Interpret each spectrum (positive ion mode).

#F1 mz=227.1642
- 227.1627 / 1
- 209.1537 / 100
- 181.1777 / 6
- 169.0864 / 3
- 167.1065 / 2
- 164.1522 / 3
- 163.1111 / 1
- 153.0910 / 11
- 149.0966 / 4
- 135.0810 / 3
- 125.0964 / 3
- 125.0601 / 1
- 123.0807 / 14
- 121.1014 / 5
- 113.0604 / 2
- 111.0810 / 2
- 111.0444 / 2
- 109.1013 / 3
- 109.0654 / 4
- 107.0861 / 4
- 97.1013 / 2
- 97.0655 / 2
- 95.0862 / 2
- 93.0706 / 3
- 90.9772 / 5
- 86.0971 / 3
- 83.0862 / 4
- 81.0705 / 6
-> Composition C13H23O3+; not identified further. (p = 1.00). RT = 10.0 min.
Fragment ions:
81.0705 = C6H9+ (loss of C7H14O3)
109.0654 = C7H9O+ (loss of C6H14O2)
121.1014 = C9H13+ (loss of C4H10O3)
123.0807 = C8H11O+ (loss of C5H12O2)
153.0910 = C9H13O2+ (loss of C4H10O)
209.1537 = C13H21O2+ (loss of H2O)
227.1627 = C13H23O3+ (precursor)

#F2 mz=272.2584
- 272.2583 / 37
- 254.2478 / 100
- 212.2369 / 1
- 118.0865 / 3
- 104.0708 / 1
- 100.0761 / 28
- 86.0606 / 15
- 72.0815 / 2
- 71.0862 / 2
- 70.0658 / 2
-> C16H34NO2+; most likely C16H33NO2 as [M+H]+. No structure assigned. (p = 0.81). RT = 9.5 min.
Possible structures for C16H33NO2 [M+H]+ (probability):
CCCCCCCCCCCCN1CCOC(O)C1 (in silico), p=11%
other, p=89%
Fragment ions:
86.0606 = C4H8NO+ (loss of C12H26O)
100.0761 = C5H10NO+ (loss of C11H24O)
254.2478 = C16H32NO+ (loss of H2O)
272.2583 = C16H34NO2+ (precursor)

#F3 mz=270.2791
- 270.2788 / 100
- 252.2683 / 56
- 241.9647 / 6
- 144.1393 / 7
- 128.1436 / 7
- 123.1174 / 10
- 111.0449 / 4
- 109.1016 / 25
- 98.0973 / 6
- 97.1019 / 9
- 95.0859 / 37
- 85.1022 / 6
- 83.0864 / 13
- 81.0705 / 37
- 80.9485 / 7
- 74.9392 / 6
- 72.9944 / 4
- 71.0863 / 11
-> C17H36NO+; most likely C17H35NO as [M+H]+. No structure assigned. (p = 0.94). RT = 9.7 min.
Fragment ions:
71.0863 = C5H11+ (loss of C12H25NO)
81.0705 = C6H9+ (loss of C11H27NO)
83.0864 = C6H11+ (loss of C11H25NO)
85.1022 = C6H13+ (loss of C11H23NO)
95.0859 = C7H11+ (loss of C10H25NO)
97.1019 = C7H13+ (loss of C10H23NO)
98.0973 = C6H12N+ (loss of C11H24O)
109.1016 = C8H13+ (loss of C9H23NO)
123.1174 = C9H15+ (loss of C8H21NO)
128.1436 = C8H18N+ (loss of C9H18O)
144.1393 = C8H18NO+ (loss of C9H18)
252.2683 = C17H34N+ (loss of H2O)
270.2788 = C17H36NO+ (precursor)

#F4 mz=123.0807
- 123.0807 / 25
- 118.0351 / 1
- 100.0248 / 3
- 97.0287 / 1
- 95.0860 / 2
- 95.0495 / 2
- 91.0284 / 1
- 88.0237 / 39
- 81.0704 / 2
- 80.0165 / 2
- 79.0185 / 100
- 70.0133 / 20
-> C8H11O+; most likely C8H10O as [M+H]+. No structure assigned. (p = 0.96). RT = 8.7 min.
Fragment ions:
79.0185 = C5H3O+ (loss of C3H8)
123.0807 = C8H11O+ (precursor)

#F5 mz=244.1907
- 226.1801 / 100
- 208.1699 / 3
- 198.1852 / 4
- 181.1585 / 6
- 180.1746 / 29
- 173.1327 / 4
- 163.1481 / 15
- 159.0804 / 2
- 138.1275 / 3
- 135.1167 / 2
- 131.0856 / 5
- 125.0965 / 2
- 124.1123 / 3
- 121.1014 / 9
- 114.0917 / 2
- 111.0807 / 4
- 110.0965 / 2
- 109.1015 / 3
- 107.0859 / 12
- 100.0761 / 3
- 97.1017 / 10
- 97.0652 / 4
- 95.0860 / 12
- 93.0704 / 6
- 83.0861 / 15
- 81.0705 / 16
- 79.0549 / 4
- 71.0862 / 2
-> C13H26NO3+; most likely C13H25NO3 as [M+H]+. No structure assigned. Class: Fatty Acyls. (p = 0.98). RT = 10.0 min.
Possible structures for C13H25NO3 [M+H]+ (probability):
13-amino-13-oxotridecanoic acid, NC(=O)CCCCCCCCCCCC(=O)O (in silico), p=21%
other, p=79%
Fragment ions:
81.0705 = C6H9+ (loss of C7H17NO3)
83.0861 = C6H11+ (loss of C7H15NO3)
93.0704 = C7H9+ (loss of C6H17NO3)
95.0860 = C7H11+ (loss of C6H15NO3)
97.1017 = C7H13+ (loss of C6H13NO3)
107.0859 = C8H11+ (loss of C5H15NO3)
121.1014 = C9H13+ (loss of C4H13NO3)
131.0856 = C10H11+ (loss of C3H15NO3)
163.1481 = C12H19+ (loss of CH7NO3)
173.1327 = C13H17+ (loss of H9NO3)
180.1746 = C12H22N+ (loss of CH2O2 + H2O)
181.1585 = C12H21O+ (loss of CH5NO2)
226.1801 = C13H24NO2+ (loss of H2O)

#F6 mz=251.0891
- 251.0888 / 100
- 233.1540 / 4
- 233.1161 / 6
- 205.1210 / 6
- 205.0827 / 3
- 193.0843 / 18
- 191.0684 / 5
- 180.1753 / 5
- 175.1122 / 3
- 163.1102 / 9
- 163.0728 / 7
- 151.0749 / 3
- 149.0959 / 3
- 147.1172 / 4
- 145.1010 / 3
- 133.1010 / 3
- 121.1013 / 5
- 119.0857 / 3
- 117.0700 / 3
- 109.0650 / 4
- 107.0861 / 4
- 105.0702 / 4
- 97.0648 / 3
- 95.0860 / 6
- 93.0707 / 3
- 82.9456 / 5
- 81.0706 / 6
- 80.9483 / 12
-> Composition C11H16NaO5+; not identified further. Another ion of the same compound would help confirm this. (p = 0.91). RT = 9.2 min.
Fragment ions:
81.0706 = C6H9+ (loss of C5H7NaO5)
93.0707 = C7H9+ (loss of C4H7NaO5)
95.0860 = C7H11+ (loss of C4H5NaO5)
97.0648 = C6H9O+ (loss of C5H7NaO4)
105.0702 = C8H9+ (loss of C3H7NaO5)
107.0861 = C8H11+ (loss of C3H5NaO5)
109.0650 = C7H9O+ (loss of C4H7NaO4)
117.0700 = C9H9+ (loss of C2H7NaO5)
119.0857 = C9H11+ (loss of C2H5NaO5)
121.1013 = C9H13+ (loss of C2H3NaO5)
133.1010 = C10H13+ (loss of CH3NaO5)
149.0959 = C10H13O+ (loss of CH3NaO4)
151.0749 = C9H11O2+ (loss of C2H5NaO3)
163.0728 = C8H12NaO2+ (loss of C3H4O3)
163.1102 = C9H16NaO+ (loss of C2O4)
191.0684 = C9H12NaO3+ (loss of C2H4O2)
193.0843 = C9H14NaO3+ (loss of C2H2O2)
251.0888 = C11H16NaO5+ (precursor)

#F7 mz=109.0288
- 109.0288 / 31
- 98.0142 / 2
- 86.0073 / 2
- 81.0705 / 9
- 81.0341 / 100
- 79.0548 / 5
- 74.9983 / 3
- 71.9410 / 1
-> Composition C6H5O2+; not identified further. (p = 1.00). RT = 8.5 min.
Possible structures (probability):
1,4-benzoquinone, O=C1C=CC(=O)C=C1 as [M+H]+, p=23%
1,2-Benzoquinone, O=C1C=CC=CC1=O as [M+H]+, p=15%
5-Hydroxymethyl-2-furancarboxaldehyde, O=Cc1ccc(CO)o1 as [M+H-H2O]+, p=14%
Pyrogallol, Oc1cccc(O)c1O as [M+H-H2O]+, p=4%
Hydroxyquinol, Oc1ccc(O)c(O)c1 as [M+H-H2O]+, p=3%
other, p=41%
Fragment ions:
81.0341 = C5H5O+ (loss of CO)
109.0288 = C6H5O2+ (precursor)

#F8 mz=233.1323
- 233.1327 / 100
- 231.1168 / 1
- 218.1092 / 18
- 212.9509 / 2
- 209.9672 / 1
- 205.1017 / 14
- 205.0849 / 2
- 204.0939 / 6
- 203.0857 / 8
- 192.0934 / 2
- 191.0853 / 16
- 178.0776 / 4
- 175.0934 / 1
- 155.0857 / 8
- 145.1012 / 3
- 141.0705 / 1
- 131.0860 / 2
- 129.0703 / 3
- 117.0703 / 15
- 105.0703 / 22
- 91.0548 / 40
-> Composition C18H17+; not identified further. (p = 1.00). RT = 9.0 min.
Fragment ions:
91.0548 = C7H7+ (loss of C11H10)
105.0703 = C8H9+ (loss of C10H8)
117.0703 = C9H9+ (loss of C9H8)
129.0703 = C10H9+ (loss of C8H8)
131.0860 = C10H11+ (loss of C8H6)
145.1012 = C11H13+ (loss of C7H4)
155.0857 = C12H11+ (loss of C6H6)
191.0853 = C15H11+ (loss of C3H6)
203.0857 = C16H11+ (loss of C2H6)
204.0939 = C16H12+•
205.1017 = C16H13+ (loss of C2H4)
218.1092 = C17H14+•
233.1327 = C18H17+ (precursor)

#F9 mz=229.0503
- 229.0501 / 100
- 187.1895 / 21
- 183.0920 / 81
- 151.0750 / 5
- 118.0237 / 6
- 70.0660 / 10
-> No confident match or formula. RT = 8.2 min

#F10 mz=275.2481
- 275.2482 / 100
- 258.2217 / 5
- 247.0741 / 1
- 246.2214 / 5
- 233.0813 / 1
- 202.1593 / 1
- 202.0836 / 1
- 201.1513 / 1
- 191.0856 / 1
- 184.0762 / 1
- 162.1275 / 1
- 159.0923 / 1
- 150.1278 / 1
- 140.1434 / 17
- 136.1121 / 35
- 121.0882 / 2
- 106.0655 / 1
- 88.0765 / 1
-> C18H31N2+; most likely C18H30N2 as [M+H]+. No structure assigned. (p = 0.86). RT = 9.3 min.
Fragment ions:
136.1121 = C9H14N+ (loss of C9H17N)
140.1434 = C9H18N+ (loss of C9H13N)
246.2214 = C17H28N+ (loss of CH3N)
258.2217 = C18H28N+ (loss of NH3)
275.2482 = C18H31N2+ (precursor)

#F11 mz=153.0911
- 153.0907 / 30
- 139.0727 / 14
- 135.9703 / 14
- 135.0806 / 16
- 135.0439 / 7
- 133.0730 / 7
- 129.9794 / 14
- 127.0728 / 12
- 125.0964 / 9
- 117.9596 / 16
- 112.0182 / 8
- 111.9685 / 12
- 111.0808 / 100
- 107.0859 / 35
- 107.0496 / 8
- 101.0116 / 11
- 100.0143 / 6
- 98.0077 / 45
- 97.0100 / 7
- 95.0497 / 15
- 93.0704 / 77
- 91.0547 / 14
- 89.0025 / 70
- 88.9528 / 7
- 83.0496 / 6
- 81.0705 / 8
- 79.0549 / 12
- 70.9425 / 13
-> Composition C9H13O2+; not identified further. (p = 0.98). RT = 8.7 min.
Fragment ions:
79.0549 = C6H7+ (loss of C3H6O2)
81.0705 = C6H9+ (loss of C3H4O2)
83.0496 = C5H7O+ (loss of C4H6O)
91.0547 = C7H7+ (loss of C2H6O2)
93.0704 = C7H9+ (loss of C2H4O2)
95.0497 = C6H7O+ (loss of C3H6O)
107.0496 = C7H7O+ (loss of C2H6O)
107.0859 = C8H11+ (loss of CH2O2)
111.0808 = C7H11O+ (loss of C2H2O)
125.0964 = C8H13O+ (loss of CO)
135.0806 = C9H11O+ (loss of H2O)
153.0907 = C9H13O2+ (precursor)

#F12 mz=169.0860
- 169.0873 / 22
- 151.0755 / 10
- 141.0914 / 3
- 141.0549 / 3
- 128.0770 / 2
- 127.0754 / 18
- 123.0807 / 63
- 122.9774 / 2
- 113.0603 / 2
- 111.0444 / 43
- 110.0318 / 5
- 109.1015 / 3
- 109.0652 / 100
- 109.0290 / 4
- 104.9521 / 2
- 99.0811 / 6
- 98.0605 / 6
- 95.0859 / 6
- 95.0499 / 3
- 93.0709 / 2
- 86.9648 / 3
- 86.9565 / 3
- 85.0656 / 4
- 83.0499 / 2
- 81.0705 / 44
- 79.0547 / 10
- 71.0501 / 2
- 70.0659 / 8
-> C9H13O3+; most likely C9H12O3 as [M+H]+. No structure assigned. (p = 0.94). RT = 8.6 min.
Possible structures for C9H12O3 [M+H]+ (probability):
3-methyl-2-(3-oxobutyl)-2H-furan-5-one, CC(=O)CCC1OC(=O)C=C1C, p=40%
3,5-dimethyl-5-(2-oxopropyl)furan-2-one, CC(=O)CC1(C)C=C(C)C(=O)O1, p=10%
CC(=O)CCC1=C(C)COC1=O (in silico), p=5%
other, p=45%
Fragment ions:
79.0547 = C6H7+ (loss of C3H6O3)
81.0705 = C6H9+ (loss of C3H4O3)
85.0656 = C5H9O+ (loss of C4H4O2)
95.0859 = C7H11+ (loss of C2H2O3)
99.0811 = C6H11O+ (loss of C3H2O2)
109.0652 = C7H9O+ (loss of C2H4O2)
111.0444 = C6H7O2+ (loss of C3H6O)
123.0807 = C8H11O+ (loss of CH2O2)
127.0754 = C7H11O2+ (loss of C2H2O)
151.0755 = C9H11O2+ (loss of H2O)
169.0873 = C9H13O3+ (precursor)

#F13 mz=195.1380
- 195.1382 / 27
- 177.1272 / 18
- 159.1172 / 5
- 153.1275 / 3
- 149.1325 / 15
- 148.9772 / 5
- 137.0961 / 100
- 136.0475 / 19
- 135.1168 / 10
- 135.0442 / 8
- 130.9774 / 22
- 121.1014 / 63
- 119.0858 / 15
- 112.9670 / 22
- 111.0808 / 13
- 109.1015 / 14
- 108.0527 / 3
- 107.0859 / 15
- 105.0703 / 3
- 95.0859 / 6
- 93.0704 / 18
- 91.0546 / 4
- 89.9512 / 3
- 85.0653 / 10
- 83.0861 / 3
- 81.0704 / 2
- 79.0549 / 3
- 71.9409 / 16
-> Composition C12H19O2+; not identified further. (p = 1.00). RT = 9.8 min.
Fragment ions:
85.0653 = C5H9O+ (loss of C7H10O)
91.0546 = C7H7+ (loss of C5H12O2)
93.0704 = C7H9+ (loss of C5H10O2)
95.0859 = C7H11+ (loss of C5H8O2)
107.0859 = C8H11+ (loss of C4H8O2)
109.1015 = C8H13+ (loss of C4H6O2)
111.0808 = C7H11O+ (loss of C5H8O)
119.0858 = C9H11+ (loss of C3H8O2)
121.1014 = C9H13+ (loss of C3H6O2)
135.1168 = C10H15+ (loss of C2H4O2)
137.0961 = C9H13O+ (loss of C3H6O)
149.1325 = C11H17+ (loss of CH2O2)
159.1172 = C12H15+ (loss of 2 H2O)
177.1272 = C12H17O+ (loss of H2O)
195.1382 = C12H19O2+ (precursor)

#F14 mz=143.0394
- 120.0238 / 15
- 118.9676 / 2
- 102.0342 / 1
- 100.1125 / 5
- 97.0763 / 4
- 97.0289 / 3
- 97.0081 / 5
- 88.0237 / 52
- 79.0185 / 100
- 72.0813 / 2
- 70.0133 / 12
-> Not annotated. RT = 9.2 min

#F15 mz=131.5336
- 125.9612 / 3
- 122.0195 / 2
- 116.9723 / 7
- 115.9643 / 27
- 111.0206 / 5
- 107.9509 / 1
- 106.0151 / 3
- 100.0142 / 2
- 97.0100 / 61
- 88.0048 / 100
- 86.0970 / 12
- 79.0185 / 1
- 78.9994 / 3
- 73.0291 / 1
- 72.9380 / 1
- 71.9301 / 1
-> Unassigned. RT = 8.8 min

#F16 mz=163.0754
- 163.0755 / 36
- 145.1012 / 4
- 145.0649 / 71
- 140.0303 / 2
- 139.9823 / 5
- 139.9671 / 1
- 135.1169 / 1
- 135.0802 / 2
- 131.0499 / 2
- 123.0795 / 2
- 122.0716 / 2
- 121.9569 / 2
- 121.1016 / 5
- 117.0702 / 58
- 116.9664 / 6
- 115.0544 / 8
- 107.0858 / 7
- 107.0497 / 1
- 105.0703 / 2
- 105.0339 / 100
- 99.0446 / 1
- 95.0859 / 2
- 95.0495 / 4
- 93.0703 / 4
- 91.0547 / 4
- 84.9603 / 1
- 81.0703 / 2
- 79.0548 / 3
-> Composition C10H11O2+; not identified further. (p = 1.00). RT = 10.2 min.
Fragment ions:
93.0703 = C7H9+ (loss of C3H2O2)
95.0495 = C6H7O+ (loss of C4H4O)
105.0339 = C7H5O+ (loss of C3H6O)
107.0858 = C8H11+ (loss of C2O2)
115.0544 = C9H7+ (loss of CH4O2)
117.0702 = C9H9+ (loss of CH2O2)
145.0649 = C10H9O+ (loss of H2O)
163.0755 = C10H11O2+ (precursor)

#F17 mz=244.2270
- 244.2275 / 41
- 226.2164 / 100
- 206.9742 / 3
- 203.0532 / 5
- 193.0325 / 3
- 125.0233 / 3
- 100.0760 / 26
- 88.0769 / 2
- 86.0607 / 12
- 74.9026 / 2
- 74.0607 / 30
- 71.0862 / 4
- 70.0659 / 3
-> C14H30NO2+; most likely C14H29NO2 as [M+H]+. No structure assigned. (p = 0.91). RT = 9.1 min.
Fragment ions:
71.0862 = C5H11+ (loss of C9H19NO2)
74.0607 = C3H8NO+ (loss of C11H22O)
86.0607 = C4H8NO+ (loss of C10H22O)
100.0760 = C5H10NO+ (loss of C9H20O)
226.2164 = C14H28NO+ (loss of H2O)
244.2275 = C14H30NO2+ (precursor)

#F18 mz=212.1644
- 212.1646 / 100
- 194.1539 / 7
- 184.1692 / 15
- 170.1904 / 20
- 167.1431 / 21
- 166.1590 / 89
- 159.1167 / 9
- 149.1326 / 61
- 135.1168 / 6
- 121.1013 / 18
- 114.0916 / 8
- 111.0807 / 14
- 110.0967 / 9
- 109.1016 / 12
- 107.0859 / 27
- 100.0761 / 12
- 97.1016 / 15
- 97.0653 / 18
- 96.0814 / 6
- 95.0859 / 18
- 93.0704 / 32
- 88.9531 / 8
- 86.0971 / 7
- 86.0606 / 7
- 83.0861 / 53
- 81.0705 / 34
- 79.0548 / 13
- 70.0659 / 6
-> Composition C12H22NO2+; not identified further. (p = 1.00). RT = 9.6 min.
Fragment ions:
70.0659 = C4H8N+ (loss of C8H14O2)
79.0548 = C6H7+ (loss of C6H15NO2)
81.0705 = C6H9+ (loss of C6H13NO2)
83.0861 = C6H11+ (loss of C6H11NO2)
86.0606 = C4H8NO+ (loss of C8H14O)
86.0971 = C5H12N+ (loss of C7H10O2)
93.0704 = C7H9+ (loss of C5H13NO2)
95.0859 = C7H11+ (loss of C5H11NO2)
96.0814 = C6H10N+ (loss of C6H12O2)
97.0653 = C6H9O+ (loss of C6H13NO)
97.1016 = C7H13+ (loss of C5H9NO2)
100.0761 = C5H10NO+ (loss of C7H12O)
107.0859 = C8H11+ (loss of C4H11NO2)
109.1016 = C8H13+ (loss of C4H9NO2)
110.0967 = C7H12N+ (loss of C5H10O2)
111.0807 = C7H11O+ (loss of C5H11NO)
114.0916 = C6H12NO+ (loss of C6H10O)
121.1013 = C9H13+ (loss of C3H9NO2)
135.1168 = C10H15+ (loss of C2H7NO2)
149.1326 = C11H17+ (loss of CH5NO2)
159.1167 = C12H15+ (loss of 2 H2O + NH3)
166.1590 = C11H20N+ (loss of CH2O2)
167.1431 = C11H19O+ (loss of CH3NO)
184.1692 = C11H22NO+ (loss of CO)
194.1539 = C12H20NO+ (loss of H2O)
212.1646 = C12H22NO2+ (precursor)

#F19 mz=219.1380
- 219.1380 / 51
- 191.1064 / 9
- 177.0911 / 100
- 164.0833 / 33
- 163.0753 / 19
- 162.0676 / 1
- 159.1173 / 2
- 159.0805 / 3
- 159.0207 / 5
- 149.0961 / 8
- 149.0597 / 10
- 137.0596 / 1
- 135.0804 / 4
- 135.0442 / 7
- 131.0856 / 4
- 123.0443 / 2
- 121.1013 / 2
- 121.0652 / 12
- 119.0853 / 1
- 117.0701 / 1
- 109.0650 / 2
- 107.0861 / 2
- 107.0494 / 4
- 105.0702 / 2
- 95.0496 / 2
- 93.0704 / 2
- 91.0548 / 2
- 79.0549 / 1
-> Composition C14H19O2+; not identified further. (p = 0.99). RT = 9.1 min.
Possible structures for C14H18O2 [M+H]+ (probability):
2,2,7,7-tetramethyl-3,6-dihydrofuro[3,2-g][1]benzofuran, CC1(C)Cc2ccc3c(c2O1)OC(C)(C)C3, p=12%
3,8-dimethyl-2,3,4,7,8,9-hexahydropyrano[2,3-g]chromene, CC1COc2cc3c(cc2C1)OCC(C)C3, p=5%
2,2-dimethyl-7-(2-methylprop-2-enoxy)-3H-1-benzofuran, C=C(C)COc1cccc2c1OC(C)(C)C2, p=4%
other, p=79%
Fragment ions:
121.0652 = C8H9O+ (loss of C6H10O)
135.0442 = C8H7O2+ (loss of C6H12)
135.0804 = C9H11O+ (loss of C5H8O)
149.0597 = C9H9O2+ (loss of C5H10)
149.0961 = C10H13O+ (loss of C4H6O)
163.0753 = C10H11O2+ (loss of C4H8)
164.0833 = C10H12O2+•
177.0911 = C11H13O2+ (loss of C3H6)
191.1064 = C12H15O2+ (loss of C2H4)
219.1380 = C14H19O2+ (precursor)

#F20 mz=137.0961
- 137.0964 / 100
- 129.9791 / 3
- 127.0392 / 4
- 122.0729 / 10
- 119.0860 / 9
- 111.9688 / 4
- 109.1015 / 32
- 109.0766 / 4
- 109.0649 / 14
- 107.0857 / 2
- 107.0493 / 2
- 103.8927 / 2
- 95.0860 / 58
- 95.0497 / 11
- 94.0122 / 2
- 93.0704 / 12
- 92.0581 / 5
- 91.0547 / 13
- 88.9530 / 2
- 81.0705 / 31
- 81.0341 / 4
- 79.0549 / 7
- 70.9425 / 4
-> Composition C9H13O+; not identified further. (p = 1.00). RT = 9.9 min.
Fragment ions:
79.0549 = C6H7+ (loss of C3H6O)
81.0341 = C5H5O+ (loss of C4H8)
81.0705 = C6H9+ (loss of C3H4O)
91.0547 = C7H7+ (loss of C2H6O)
93.0704 = C7H9+ (loss of C2H4O)
95.0497 = C6H7O+ (loss of C3H6)
95.0860 = C7H11+ (loss of C2H2O)
109.0649 = C7H9O+ (loss of C2H4)
109.1015 = C8H13+ (loss of CO)
119.0860 = C9H11+ (loss of H2O)
122.0729 = C8H10O+•
137.0964 = C9H13O+ (precursor)

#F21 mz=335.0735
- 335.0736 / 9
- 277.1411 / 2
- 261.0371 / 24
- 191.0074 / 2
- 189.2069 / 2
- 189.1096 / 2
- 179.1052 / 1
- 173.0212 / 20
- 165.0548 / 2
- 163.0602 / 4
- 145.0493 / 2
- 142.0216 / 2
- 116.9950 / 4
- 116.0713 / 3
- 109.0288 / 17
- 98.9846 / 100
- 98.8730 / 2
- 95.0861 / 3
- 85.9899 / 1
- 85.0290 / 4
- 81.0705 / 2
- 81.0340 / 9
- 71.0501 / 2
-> C9H20O11P+; most likely C9H19O11P as [M+H]+. No structure assigned. Class: Glycerophospholipids. (p = 0.99). RT = 9.7 min.
Possible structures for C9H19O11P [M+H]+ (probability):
Glycerylphosphoinositol, O=P(O)(OCC(O)CO)OC1C(O)C(O)C(O)C(O)C1O, p=37%
O=P(O)(OCC(O)CO)OC1OC(CO)C(O)C(O)C1O, p=4%
O=P(O)(OC(CO)CO)OC1C(O)C(O)C(O)C(O)C1O (in silico), p=3%
other, p=56%
Fragment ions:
81.0340 = C5H5O+
98.9846 = H4O4P+
109.0288 = C6H5O2+
173.0212 = C3H10O6P+ (loss of C6H10O5)
261.0371 = C6H14O9P+ (loss of C3H6O2)
335.0736 = C9H20O11P+ (precursor)

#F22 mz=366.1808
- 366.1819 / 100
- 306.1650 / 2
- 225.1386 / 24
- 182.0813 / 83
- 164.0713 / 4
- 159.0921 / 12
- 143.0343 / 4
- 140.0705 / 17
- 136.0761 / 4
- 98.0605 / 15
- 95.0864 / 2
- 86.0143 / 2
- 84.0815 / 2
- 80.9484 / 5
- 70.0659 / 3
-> Formula only (level 4): C21H23N3O3, [M+H]+. RT = 8.8 min.
Fragment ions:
98.0605 = C5H8NO+
136.0761 = C8H10NO+
140.0705 = C7H10NO2+
159.0921 = C10H11N2+
164.0713 = C9H10NO2+
182.0813 = C9H12NO3+ (loss of C12H12N2)
225.1386 = C15H17N2+ (loss of C6H7NO3)
366.1819 = C21H24N3O3+ (precursor)

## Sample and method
Instrument: Q Exactive
Sample metadata: run type: blank
Project: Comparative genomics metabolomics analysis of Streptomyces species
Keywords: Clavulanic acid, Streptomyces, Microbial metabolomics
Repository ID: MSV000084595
